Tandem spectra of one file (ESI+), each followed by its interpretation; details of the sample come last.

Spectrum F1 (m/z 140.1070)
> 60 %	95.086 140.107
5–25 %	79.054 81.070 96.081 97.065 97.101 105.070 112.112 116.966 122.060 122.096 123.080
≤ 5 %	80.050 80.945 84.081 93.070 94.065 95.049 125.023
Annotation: Ion formula C8H14NO+; adduct and structure open. It comes off at 1.9 min.
Assigned peaks: 79.054 C6H7+ (loss of C2H7NO); 80.050 C5H6N+ (loss of C3H8O); 81.070 C6H9+ (loss of C2H5NO); 94.065 C6H8N+ (loss of C2H6O); 95.086 C7H11+ (loss of CH3NO); 96.081 C6H10N+ (loss of C2H4O); 97.065 C6H9O+ (loss of C2H5N); 97.101 C7H13+ (loss of HNCO); 105.070 C8H9+ (loss of H2O + NH3); 112.112 C7H14N+ (loss of CO); 122.096 C8H12N+ (loss of H2O); 123.080 C8H11O+ (loss of NH3); 140.107 C8H14NO+ (precursor)

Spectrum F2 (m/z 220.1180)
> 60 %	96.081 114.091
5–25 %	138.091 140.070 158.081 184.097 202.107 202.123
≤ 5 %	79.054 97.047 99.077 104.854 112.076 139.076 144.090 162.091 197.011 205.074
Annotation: Likely formula C9H17NO5 ([M+H]+, ion C9H18NO5+). It comes off at 1.9 min.
Assigned peaks: 79.054 C6H7+ (loss of C3H11NO5); 96.081 C6H10N+ (loss of C3H8O5); 114.091 C6H12NO+ (loss of C3H6O4); 138.091 C8H12NO+ (loss of CH6O4); 140.070 C7H10NO2+ (loss of C2H8O3); 158.081 C7H12NO3+ (loss of C2H6O2); 184.097 C9H14NO3+ (loss of 2 H2O); 202.107 C9H16NO4+ (loss of H2O)

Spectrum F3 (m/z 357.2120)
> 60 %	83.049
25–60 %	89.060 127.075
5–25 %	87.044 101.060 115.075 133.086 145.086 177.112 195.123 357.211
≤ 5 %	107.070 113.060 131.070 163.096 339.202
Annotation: Likely formula C15H32O9 ([M+H]+, ion C15H33O9+). Likely class: Organooxygen compounds. It comes off at 2.1 min.
Assigned peaks: 83.049 C5H7O+; 87.044 C4H7O2+; 89.060 C4H9O2+; 101.060 C5H9O2+; 115.075 C6H11O2+; 127.075 C7H11O2+; 133.086 C6H13O3+; 145.086 C7H13O3+; 177.112 C8H17O4+ (loss of C7H16O5); 195.123 C8H19O5+ (loss of C7H14O4); 339.202 C15H31O8+ (loss of H2O); 357.211 C15H33O9+ (precursor)

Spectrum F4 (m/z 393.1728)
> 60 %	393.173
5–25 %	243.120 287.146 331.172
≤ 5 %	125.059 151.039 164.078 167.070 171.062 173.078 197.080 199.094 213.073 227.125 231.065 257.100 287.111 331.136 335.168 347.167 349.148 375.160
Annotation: Likely formula C15H30O10 ([M+Na]+, ion C15H30NaO10+). It comes off at 2.1 min.
Assigned peaks: 125.059 C7H9O2+; 167.070 C9H11O3+; 171.062 C6H12NaO4+; 173.078 C6H14NaO4+; 197.080 C10H13O4+ (loss of C5H17NaO6); 199.094 C8H16NaO4+ (loss of C7H14O6); 213.073 C8H14NaO5+ (loss of C7H16O5); 227.125 C10H20NaO4+ (loss of C5H10O6); 243.120 C10H20NaO5+ (loss of C5H10O5); 257.100 C10H18NaO6+ (loss of C5H12O4); 287.111 C11H20NaO7+ (loss of C4H10O3); 287.146 C12H24NaO6+ (loss of C3H6O4); 331.136 C13H24NaO8+ (loss of C2H6O2); 331.172 C14H28NaO7+ (loss of CH2O3); 335.168 C13H28NaO8+ (loss of C2H2O2); 347.167 C14H28NaO8+ (loss of CH2O2); 393.173 C15H30NaO10+ (precursor)
Chance of each structure for C15H30O10 [M+Na]+: O=C(O)OCCOCCOCCOCCOCCOCCOCCO (0.11); O=C(O)C(O)COCCOCCOCCOCCOCCOCCO (in silico) (0.07); none of these (0.82)

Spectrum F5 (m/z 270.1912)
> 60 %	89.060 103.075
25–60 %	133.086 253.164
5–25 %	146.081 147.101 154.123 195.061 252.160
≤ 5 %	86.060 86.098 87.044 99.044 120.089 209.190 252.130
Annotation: [M+NH4]+ of C11H24O6: 2,5,8,11,14-Pentaoxahexadecan-16-ol, COCCOCCOCCOCCOCCO. Likely class: Organooxygen compounds. It comes off at 2.2 min.
Assigned peaks: 87.044 C4H7O2+ (loss of C7H21NO4); 89.060 C4H9O2+ (loss of C7H19NO4); 99.044 C5H7O2+ (loss of C6H21NO4); 103.075 C5H11O2+ (piece *CCOCCOC); 133.086 C6H13O3+ (loss of C5H15NO3); 147.101 C7H15O3+ (piece *CCOCCOCCOC); 154.123 C9H16NO+ (loss of C2H12O5); 253.164 C11H25O6+ (loss of NH3)
Chance of each structure for C11H24O6 [M+NH4]+: 2,5,8,11,14-Pentaoxahexadecan-16-ol, COCCOCCOCCOCCOCCO (0.93); none of these (0.07)

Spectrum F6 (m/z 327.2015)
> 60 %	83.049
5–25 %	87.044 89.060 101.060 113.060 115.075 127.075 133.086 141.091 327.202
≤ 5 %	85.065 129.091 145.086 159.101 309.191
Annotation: Ion formula C14H31O8+; adduct and structure open. It comes off at 2.2 min.
Assigned peaks: 83.049 C5H7O+; 87.044 C4H7O2+; 89.060 C4H9O2+; 101.060 C5H9O2+; 113.060 C6H9O2+; 115.075 C6H11O2+; 127.075 C7H11O2+; 133.086 C6H13O3+ (loss of C8H18O5); 141.091 C8H13O2+ (loss of C6H18O6); 145.086 C7H13O3+ (loss of C7H18O5); 327.202 C14H31O8+ (precursor)

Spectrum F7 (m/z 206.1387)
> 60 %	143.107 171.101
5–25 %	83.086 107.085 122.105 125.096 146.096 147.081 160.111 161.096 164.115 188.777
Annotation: Likely formula C9H16O4 ([M+NH4]+, ion C9H20NO4+). It comes off at 2.2 min.
Assigned peaks: 83.086 C6H11+ (loss of C3H9NO4); 107.085 C8H11+ (loss of CH9NO4); 125.096 C8H13O+ (loss of CH7NO3); 143.107 C8H15O2+ (loss of CH5NO2); 171.101 C9H15O3+ (loss of H2O + NH3)

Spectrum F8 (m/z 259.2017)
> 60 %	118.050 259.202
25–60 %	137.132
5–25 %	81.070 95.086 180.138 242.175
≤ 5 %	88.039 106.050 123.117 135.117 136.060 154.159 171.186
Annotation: Ion C13H27N2O3+; neutral C13H26N2O3, RDBE 2; structure open. It comes off at 2.2 min.
Assigned peaks: 81.070 C6H9+ (loss of C7H18N2O3); 95.086 C7H11+ (loss of C6H16N2O3); 106.050 C3H8NO3+ (loss of C10H19N); 118.050 C4H8NO3+ (loss of C9H19N); 123.117 C9H15+ (loss of C4H12N2O3); 137.132 C10H17+ (loss of C3H10N2O3); 154.159 C10H20N+ (loss of C3H7NO3); 171.186 C10H23N2+ (loss of C3H4O3); 180.138 C11H18NO+ (loss of C2H9NO2); 242.175 C13H24NO3+ (loss of NH3); 259.202 C13H27N2O3+ (precursor)

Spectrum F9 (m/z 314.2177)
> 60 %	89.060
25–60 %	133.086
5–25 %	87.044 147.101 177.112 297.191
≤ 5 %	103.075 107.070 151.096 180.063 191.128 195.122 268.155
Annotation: Likely formula C13H28O7 ([M+NH4]+, ion C13H32NO7+). Likely class: Organooxygen compounds. It comes off at 2.3 min.
Assigned peaks: 87.044 C4H7O2+; 89.060 C4H9O2+; 133.086 C6H13O3+ (loss of C7H19NO4); 147.101 C7H15O3+ (loss of C6H17NO4); 297.191 C13H29O7+ (loss of NH3)
Chance of each structure for C13H28O7 [M+NH4]+: hexaethylene glycol monomethyl ether, COCCOCCOCCOCCOCCOCCO (0.30); OCCCOCCOCCOCCOCCOCCO (0.25); CC(O)COCCOCCOCCOCCOCCO (0.07); none of these (0.38)

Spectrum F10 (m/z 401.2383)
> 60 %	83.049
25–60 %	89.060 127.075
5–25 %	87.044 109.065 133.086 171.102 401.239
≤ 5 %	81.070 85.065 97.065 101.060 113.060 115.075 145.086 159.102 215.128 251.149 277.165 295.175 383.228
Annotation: Likely formula C17H36O10 ([M+H]+, ion C17H37O10+). It comes off at 2.4 min.
Assigned peaks: 81.070 C6H9+; 83.049 C5H7O+; 87.044 C4H7O2+; 89.060 C4H9O2+; 109.065 C7H9O+; 115.075 C6H11O2+; 127.075 C7H11O2+; 133.086 C6H13O3+; 171.102 C9H15O3+; 383.228 C17H35O9+ (loss of H2O); 401.239 C17H37O10+ (precursor)

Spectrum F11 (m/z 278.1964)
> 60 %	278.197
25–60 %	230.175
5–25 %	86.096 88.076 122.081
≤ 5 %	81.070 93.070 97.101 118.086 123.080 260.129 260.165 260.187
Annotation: Ion formula probably C13H28NO5+. It comes off at 2.4 min.
Assigned peaks: 86.096 C5H12N+ (loss of C8H16O5); 88.076 C4H10NO+ (loss of C9H18O4); 118.086 C5H12NO2+ (loss of C8H16O3); 122.081 C4H12NO3+ (loss of C9H16O2); 230.175 C12H24NO3+ (loss of CH4O2); 278.197 C13H28NO5+ (precursor)

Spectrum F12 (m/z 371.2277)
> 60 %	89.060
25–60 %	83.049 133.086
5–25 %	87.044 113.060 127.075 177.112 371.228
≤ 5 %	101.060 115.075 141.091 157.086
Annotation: Ion formula C16H35O9+; adduct and structure open. Likely class: Organooxygen compounds. It comes off at 2.4 min.
Assigned peaks: 83.049 C5H7O+; 87.044 C4H7O2+; 89.060 C4H9O2+; 113.060 C6H9O2+; 127.075 C7H11O2+; 133.086 C6H13O3+; 177.112 C8H17O4+ (loss of C8H18O5); 371.228 C16H35O9+ (precursor)

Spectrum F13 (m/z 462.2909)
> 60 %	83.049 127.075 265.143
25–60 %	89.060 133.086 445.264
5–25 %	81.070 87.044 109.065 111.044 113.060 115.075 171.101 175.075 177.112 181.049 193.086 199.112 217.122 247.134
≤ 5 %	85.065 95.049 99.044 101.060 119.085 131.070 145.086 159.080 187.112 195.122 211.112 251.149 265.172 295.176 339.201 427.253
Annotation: Likely formula C19H40O11 ([M+NH4]+, ion C19H44NO11+). It comes off at 2.5 min.
Assigned peaks: 81.070 C6H9+; 83.049 C5H7O+; 87.044 C4H7O2+; 89.060 C4H9O2+; 101.060 C5H9O2+; 109.065 C7H9O+; 111.044 C6H7O2+; 113.060 C6H9O2+; 115.075 C6H11O2+; 127.075 C7H11O2+; 133.086 C6H13O3+; 145.086 C7H13O3+; 159.080 C11H11O+; 171.101 C9H15O3+; 175.075 C11H11O2+; 177.112 C8H17O4+; 181.049 C9H9O4+; 193.086 C11H13O3+; 199.112 C14H15O+; 217.122 C14H17O2+; 247.134 C15H19O3+; 427.253 C19H39O10+ (loss of H2O + NH3); 445.264 C19H41O11+ (loss of NH3)

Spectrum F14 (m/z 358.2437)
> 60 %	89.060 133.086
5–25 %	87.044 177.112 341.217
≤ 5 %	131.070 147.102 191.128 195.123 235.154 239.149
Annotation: Likely formula C15H32O8 ([M+NH4]+, ion C15H36NO8+). Likely class: Organooxygen compounds. It comes off at 2.5 min.
Assigned peaks: 87.044 C4H7O2+; 89.060 C4H9O2+; 133.086 C6H13O3+; 147.102 C7H15O3+; 177.112 C8H17O4+ (loss of C7H19NO4); 191.128 C9H19O4+ (loss of C6H17NO4); 341.217 C15H33O8+ (loss of NH3)
Chance of each structure for C15H32O8 [M+NH4]+: COCCOCCOCCOCCOCCOCCOCCO (0.30); OCCCOCCOCCOCCOCCOCCOCCO (0.19); CC(O)COCCOCCOCCOCCOCCOCCO (0.17); CC(CO)OCCOCCOCCOCCOCCOCCO (in silico) (0.03); none of these (0.31)

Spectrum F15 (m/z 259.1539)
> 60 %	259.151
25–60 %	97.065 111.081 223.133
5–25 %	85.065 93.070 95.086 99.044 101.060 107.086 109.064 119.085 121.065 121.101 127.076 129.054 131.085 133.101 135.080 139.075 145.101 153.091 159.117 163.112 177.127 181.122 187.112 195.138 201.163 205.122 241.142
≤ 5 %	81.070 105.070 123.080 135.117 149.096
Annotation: Unknown. It comes off at 2.5 min.

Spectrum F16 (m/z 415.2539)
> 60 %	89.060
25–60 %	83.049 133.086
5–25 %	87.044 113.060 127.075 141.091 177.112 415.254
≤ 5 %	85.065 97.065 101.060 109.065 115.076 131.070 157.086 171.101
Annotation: Ion formula C18H39O10+; adduct and structure open. It comes off at 2.6 min.
Assigned peaks: 83.049 C5H7O+; 87.044 C4H7O2+; 89.060 C4H9O2+; 113.060 C6H9O2+; 127.075 C7H11O2+; 133.086 C6H13O3+; 141.091 C8H13O2+; 177.112 C8H17O4+; 415.254 C18H39O10+ (precursor)

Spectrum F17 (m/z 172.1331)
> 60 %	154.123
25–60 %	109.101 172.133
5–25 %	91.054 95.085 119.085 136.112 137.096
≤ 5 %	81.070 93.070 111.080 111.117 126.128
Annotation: [M+H]+ of gabapentin (C9H17NO2); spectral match. NCC1(CC(=O)O)CCCCC1. Belongs to Carboxylic acids and derivatives. It comes off at 2.6 min.
Assigned peaks: 81.070 C6H9+ (loss of C3H9NO2); 91.054 C7H7+ (loss of C2H11NO2); 93.070 C7H9+ (loss of C2H9NO2); 95.085 C7H11+ (loss of C2H7NO2); 109.101 C8H13+ (loss of CH5NO2); 119.085 C9H11+ (loss of 2 H2O + NH3); 126.128 C8H16N+ (loss of CH2O2); 136.112 C9H14N+ (loss of 2 H2O); 137.096 C9H13O+ (loss of H2O + NH3); 154.123 C9H16NO+ (loss of H2O); 172.133 C9H18NO2+ (precursor)

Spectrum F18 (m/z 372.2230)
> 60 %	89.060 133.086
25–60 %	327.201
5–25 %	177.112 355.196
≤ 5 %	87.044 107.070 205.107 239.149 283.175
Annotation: Likely formula C15H30O9 ([M+NH4]+, ion C15H34NO9+). Likely class: Carboxylic acids and derivatives. It comes off at 2.6 min.
Assigned peaks: 89.060 C4H9O2+; 133.086 C6H13O3+; 177.112 C8H17O4+ (loss of C7H17NO5); 327.201 C14H31O8+ (loss of CH3NO); 355.196 C15H31O9+ (loss of NH3)
Chance of each structure for C15H30O9 [M+NH4]+: O=C(O)CCOCCOCCOCCOCCOCCOCCO (0.43); COC(=O)COCCOCCOCCOCCOCCOCCO (0.09); none of these (0.48)

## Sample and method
Study organism: Homo sapiens
Mass spectrometer: Q Exactive
Run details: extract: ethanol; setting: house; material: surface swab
Study: Homechem LCMS data
